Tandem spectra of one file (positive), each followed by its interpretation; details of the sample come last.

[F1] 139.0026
(55.018, 4)[C3H3O+ loss of C3O3] (55.045, 3) (68.997, 100)[C3HO2+ loss of C3H2O2] (111.008, 95)[C5H3O3+ loss of CO] (139.004, 7)
Result: Ion formula C6H3O4+; adduct and structure open. (p = 1.00). Retention time: 1.3 min. Energy setting: 32.
Structure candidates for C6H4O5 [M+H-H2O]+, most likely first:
- 0.05 2-hydroxy-6-oxopyran-4-carboxylic acid, O=C(O)c1cc(O)oc(=O)c1
- 0.05 4-hydroxy-6-oxopyran-3-carboxylic acid, O=C(O)c1coc(=O)cc1O
- 0.04 4-hydroxy-6-oxopyran-2-carboxylic acid, O=C(O)c1cc(O)cc(=O)o1
- 0.86 none of these

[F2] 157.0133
(68.997, 21)[C3HO2+ loss of C3H4O3] (92.948, 1) (111.008, 91)[C5H3O3+ loss of CH2O2] (111.074, 3) (128.988, 3) (129.017, 1) (130.982, 1) (139.003, 100) (143.003, 2) (157.016, 11)
Result: Ion formula C6H5O5+; adduct and structure open. Possibly formed in the source. (p = 1.00). Retention time: 1.3 min. Energy setting: 32.

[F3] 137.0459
(80.982, 1) (94.040, 1)[C4H4N3+ loss of HNCO] (98.992, 1) (110.035, 2)[C4H4N3O+ loss of HCN] (119.036, 2)[C5H3N4+ loss of H2O] (137.046, 100)[C5H5N4O+ precursor]
Result: Ion formula C5H5N4O+; adduct and structure open. (p = 1.00). Retention time: 1.3 min. Energy setting: 32.

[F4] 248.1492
(60.081, 7)[C3H10N+] (85.028, 69)[C4H5O2+] (87.044, 3) (103.039, 14)[C4H7O3+] (144.101, 4)[C7H14NO2+] (145.050, 5) (189.076, 16)[C8H13O5+ loss of C3H9N] (248.149, 100)[C11H22NO5+ precursor]
Result: C11H21NO5, seen as [M+H]+: CAR 4:0;O. The places of the oxygens and of any double bond are not determined. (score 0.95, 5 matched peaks). Retention time: 1.3 min. Energy setting: 32.

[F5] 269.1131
(136.076, 100)[C8H10NO+] (170.925, 5) (196.940, 7) (215.005, 7) (226.951, 10) (233.016, 19) (244.962, 7) (250.983, 11) (251.036, 23) (269.115, 5)[C12H17N2O5+ precursor]
Result: Ion C12H17N2O5+, likely [M+H]+ of C12H16N2O5; structure open. Class: Carboxylic acids and derivatives. (p = 0.97). Retention time: 1.3 min. Energy setting: 32.
Structure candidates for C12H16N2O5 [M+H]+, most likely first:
- 0.45 Tyrosyl-Serine, NC(Cc1ccc(O)cc1)C(=O)NC(CO)C(=O)O
- 0.55 none of these

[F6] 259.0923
(84.044, 24)[C4H6NO+] (130.027, 2) (130.050, 100)[C5H8NO3+] (161.047, 1)
Result: Ion formula C10H15N2O6+; adduct and structure open. Class: Carboxylic acids and derivatives. (p = 1.00). Retention time: 1.3 min. Energy setting: 32.

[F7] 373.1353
(84.044, 100)[C4H6NO+] (102.055, 54)[C4H8NO2+] (130.050, 86)[C5H8NO3+] (147.077, 74)[C5H11N2O3+] (181.061, 54)[C8H9N2O3+] (209.056, 42)[C9H9N2O4+] (227.066, 68)[C9H11N2O5+] (244.093, 44)[C9H14N3O5+] (310.103, 31)[C13H16N3O6+ loss of CH5NO2] (356.109, 26)[C14H18N3O8+ loss of NH3]
Result: Ion C14H21N4O8+, likely [M+H]+ of C14H20N4O8; structure open. (p = 0.86). Retention time: 1.4 min. Energy setting: 32.
Structure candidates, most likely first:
- 0.08 NC(=O)CCC(NC(=O)C(CC(=O)O)NC(=O)C1CCC(=O)N1)C(=O)O as [M+H]+ (in silico)
- 0.06 Glu-Asp-Gln, NC(=O)CCC(NC(=O)C(CC(=O)O)NC(=O)C(N)CCC(=O)O)C(=O)O as [M+H-H2O]+
- 0.86 none of these

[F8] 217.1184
(56.050, 2)[C3H6N+] (70.065, 9)[C4H8N+ pyrrolinium (proline/pyrrolidine immonium)] (74.060, 26)[C3H8NO+] (84.045, 1)[C4H6NO+] (114.055, 2)[C5H8NO2+ from *N1CCCC1C(=O)O] (116.071, 100)[C5H10NO2+ from *N1CCCC1C(=O)O] (153.102, 1)[C8H13N2O+ loss of CH2O2 + H2O] (155.081, 1)[C7H11N2O2+ loss of C2H6O2] (199.108, 8)[C9H15N2O3+ loss of H2O] (217.118, 30)[C9H17N2O4+ precursor]
Result: Putatively H-thr-pro-oh (C9H16N2O4, [M+H]+): CC(O)C(N)C(=O)N1CCCC1C(=O)O. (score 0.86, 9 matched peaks). Retention time: 1.4 min. Energy setting: 32.

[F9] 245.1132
(70.065, 15)[C4H8N+] (84.044, 48)[C4H6NO+] (88.039, 5) (104.107, 4)[C5H14NO+] (116.071, 79)[C5H10NO2+] (134.045, 27) (181.061, 4) (181.098, 13)[C9H13N2O2+ loss of CH2O2 + H2O] (209.092, 13)[C10H13N2O3+ loss of 2 H2O] (227.103, 100)[C10H15N2O4+ loss of H2O]
Result: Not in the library, but it fragments like PyroGlu-Pro (O=C1CCC(C(=O)N2CCCC2C(=O)O)N1) offset by +18.0106 = +H2O. Ion formula C10H17N2O5+. Treat the relationship as a lead only. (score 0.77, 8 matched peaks). Retention time: 1.4 min. Energy setting: 32.

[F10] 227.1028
(70.065, 24)[C4H8N+ pyrrolinium (proline/pyrrolidine immonium)] (84.044, 43)[C4H6NO+ from *C1CCC(=O)N1] (116.071, 100)[C5H10NO2+] (181.097, 15)[C9H13N2O2+ loss of CH2O2] (183.912, 2) (188.988, 3) (192.981, 3) (209.092, 11)[C10H13N2O3+ loss of H2O] (210.990, 5) (227.103, 44)[C10H15N2O4+ precursor]
Result: [M+H]+, C10H14N2O4, C1CCN(C(=O)C2CCC(=O)N2)C1C(=O)O, PyroGlu-Pro [level 2]. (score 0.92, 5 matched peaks) Possibly an in-source product of F9. Retention time: 1.4 min. Energy setting: 32.

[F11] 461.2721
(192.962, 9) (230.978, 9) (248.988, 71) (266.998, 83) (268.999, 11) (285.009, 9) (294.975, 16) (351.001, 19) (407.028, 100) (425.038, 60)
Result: Unknown. Retention time: 1.4 min. Energy setting: 32.

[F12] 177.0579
(78.985, 34)[CH3O2S+ loss of C6H10O] (96.995, 22)[CH5O3S+ loss of C6H8] (105.000, 4)[C3H5O2S+ loss of C4H8O] (117.001, 5)[C4H5O2S+ loss of C3H8O] (131.016, 8)[C5H7O2S+ loss of C2H6O] (133.032, 3) (135.011, 42)[C4H7O3S+ loss of C3H6] (147.047, 3) (159.047, 100)[C7H11O2S+ loss of H2O] (177.058, 13)[C7H13O3S+ precursor]
Result: Best ion formula, uncertain: C7H13O3S+. (p = 0.83). Retention time: 1.4 min. Energy setting: 32.

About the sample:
Instrument: Thermo Q Exactive HF-X Orbitrap
Run type: pooled QC
Sample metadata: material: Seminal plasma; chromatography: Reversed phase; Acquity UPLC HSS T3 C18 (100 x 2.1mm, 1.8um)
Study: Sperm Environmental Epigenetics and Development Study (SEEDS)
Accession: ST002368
